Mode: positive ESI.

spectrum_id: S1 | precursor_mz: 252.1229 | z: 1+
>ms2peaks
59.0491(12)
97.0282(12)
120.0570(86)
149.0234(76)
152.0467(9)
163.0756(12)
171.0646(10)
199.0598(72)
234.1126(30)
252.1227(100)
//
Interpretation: Composition C13H18NO4+; not identified further. Observed at 133 s.
Peaks:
  252.1227 C13H18NO4+ (precursor)
  234.1126 C13H16NO3+ loss of H2O
  171.0646 C8H11O4+ loss of C5H7N
  163.0756 C10H11O2+ loss of C3H7NO2
  152.0467 C8H8O3+•
  149.0234 C8H5O3+ loss of C5H13NO
  120.0570 C8H8O+•
  97.0282 C5H5O2+ loss of C8H13NO2
  59.0491 C3H7O+ loss of C10H11NO3

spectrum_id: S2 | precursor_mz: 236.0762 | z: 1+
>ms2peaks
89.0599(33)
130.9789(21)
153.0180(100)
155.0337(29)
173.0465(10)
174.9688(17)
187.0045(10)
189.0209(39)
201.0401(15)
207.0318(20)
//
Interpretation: C8H14NO7+; most likely C8H10O7 as [M+NH4]+. No structure assigned. Observed at 129 s.
Peaks:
  201.0401 C8H9O6+ loss of H2O + NH3
  155.0337 C7H7O4+ loss of CH7NO3
  153.0180 C7H5O4+ loss of CH9NO3
  89.0599 C4H9O2+ loss of C4H5NO5

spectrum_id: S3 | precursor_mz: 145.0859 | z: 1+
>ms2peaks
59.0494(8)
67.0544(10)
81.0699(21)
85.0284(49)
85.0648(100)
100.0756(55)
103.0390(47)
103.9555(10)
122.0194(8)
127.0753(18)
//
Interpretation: C7H13O3+; most likely C7H12O3 as [M+H]+. No structure assigned. Observed at 134 s.
Peaks:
  127.0753 C7H11O2+ loss of H2O
  103.0390 C4H7O3+ loss of C3H6
  85.0648 C5H9O+ loss of C2H4O2
  85.0284 C4H5O2+ loss of C3H8O
  81.0699 C6H9+ loss of CH2O2 + H2O
  67.0544 C5H7+ loss of C2H6O3
  59.0494 C3H7O+ loss of C4H6O2

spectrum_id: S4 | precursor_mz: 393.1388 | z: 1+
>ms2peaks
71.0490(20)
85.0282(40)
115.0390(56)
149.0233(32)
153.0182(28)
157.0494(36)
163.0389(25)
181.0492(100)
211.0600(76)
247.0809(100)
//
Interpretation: Ion formula probably C16H25O11+. This ion alone may not settle the call. Observed at 129 s.
Peaks:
  247.0809 C10H15O7+ loss of C6H10O4
  211.0600 C10H11O5+ loss of C6H14O6
  181.0492 C9H9O4+
  163.0389 C9H7O3+
  157.0494 C7H9O4+
  153.0182 C7H5O4+
  149.0233 C8H5O3+
  115.0390 C5H7O3+
  85.0282 C4H5O2+
  71.0490 C4H7O+

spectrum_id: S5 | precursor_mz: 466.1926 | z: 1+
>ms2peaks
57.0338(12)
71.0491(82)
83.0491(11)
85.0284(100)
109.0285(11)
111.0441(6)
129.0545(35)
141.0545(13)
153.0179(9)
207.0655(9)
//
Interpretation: Level 3: related to the [M+NH4]+ ion of Hexopyranoside, 3,4-dimethoxyphenyl 6-O-(6-deoxy-alpha-L-mannopyranosyl)-, COc1ccc(OC2OC(COC3OC(C)C(O)C(O)C3O)C(O)C(O)C2O)cc1OC, with -CH2 (-14.0157 Da). Formula C19H28O12, [M+NH4]+. Most simply one CH2 fewer (demethylated form or lower homolog), position undetermined. The link is tentative. Observed at 128 s.
Peaks:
  207.0655 C11H11O4+
  141.0545 C7H9O3+
  129.0545 C6H9O3+
  111.0441 C6H7O2+
  109.0285 C6H5O2+
  85.0284 C4H5O2+
  83.0491 C5H7O+
  71.0491 C4H7O+
  57.0338 C3H5O+

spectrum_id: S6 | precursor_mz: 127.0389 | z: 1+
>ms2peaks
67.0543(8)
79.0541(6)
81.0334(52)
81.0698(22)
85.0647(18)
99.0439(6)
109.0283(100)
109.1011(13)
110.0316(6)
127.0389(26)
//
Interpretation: Composition C6H7O3+; not identified further. Possibly formed in the source. Observed at 133 s.
Peaks:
  127.0389 C6H7O3+ (precursor)
  109.0283 C6H5O2+ loss of H2O
  99.0439 C5H7O2+ loss of CO
  81.0334 C5H5O+ loss of CH2O2

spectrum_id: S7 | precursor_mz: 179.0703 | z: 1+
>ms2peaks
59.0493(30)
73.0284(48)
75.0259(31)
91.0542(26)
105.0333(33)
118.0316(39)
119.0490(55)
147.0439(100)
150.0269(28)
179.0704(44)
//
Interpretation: Composition C10H11O3+; not identified further. Observed at 130 s.
Peaks:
  179.0704 C10H11O3+ (precursor)
  147.0439 C9H7O2+ loss of CH4O
  119.0490 C8H7O+ loss of C2H4O2
  105.0333 C7H5O+ loss of C3H6O2
  91.0542 C7H7+ loss of C3H4O3
  73.0284 C3H5O2+ loss of C7H6O
  59.0493 C3H7O+ loss of C7H4O2

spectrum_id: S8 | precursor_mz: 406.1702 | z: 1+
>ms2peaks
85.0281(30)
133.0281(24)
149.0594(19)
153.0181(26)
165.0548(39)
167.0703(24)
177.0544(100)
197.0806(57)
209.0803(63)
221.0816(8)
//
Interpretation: C17H28NO10+; most likely C17H24O10 as [M+NH4]+. No structure assigned. Observed at 136 s.
Structure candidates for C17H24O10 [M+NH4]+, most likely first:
  0.06 COc1cc(C2OC3C(OC2CO)OC(CO)C(O)C3O)cc(OC)c1O
  0.06 COc1ccc(C2OC3C(OC2CO)OC(CO)C(O)C3O)c(OC)c1O
  0.88 other
Peaks:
  221.0816 C12H13O4+ loss of C5H15NO6
  209.0803 C11H13O4+ loss of C6H15NO6
  197.0806 C10H13O4+
  177.0544 C10H9O3+
  167.0703 C9H11O3+
  165.0548 C9H9O3+
  153.0181 C7H5O4+
  149.0594 C9H9O2+
  133.0281 C8H5O2+
  85.0281 C4H5O2+

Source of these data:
Listed for the study as a whole: Aspergillaceae sp., Meruliaceae sp.
Mass spectrometer: Q Exactive Plus
Preparation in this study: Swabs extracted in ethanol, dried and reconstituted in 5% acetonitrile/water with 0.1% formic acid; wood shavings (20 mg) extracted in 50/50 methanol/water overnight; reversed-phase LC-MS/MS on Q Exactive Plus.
Material: unwetted wood shavings
Extract: 50/50 methanol/water
Project: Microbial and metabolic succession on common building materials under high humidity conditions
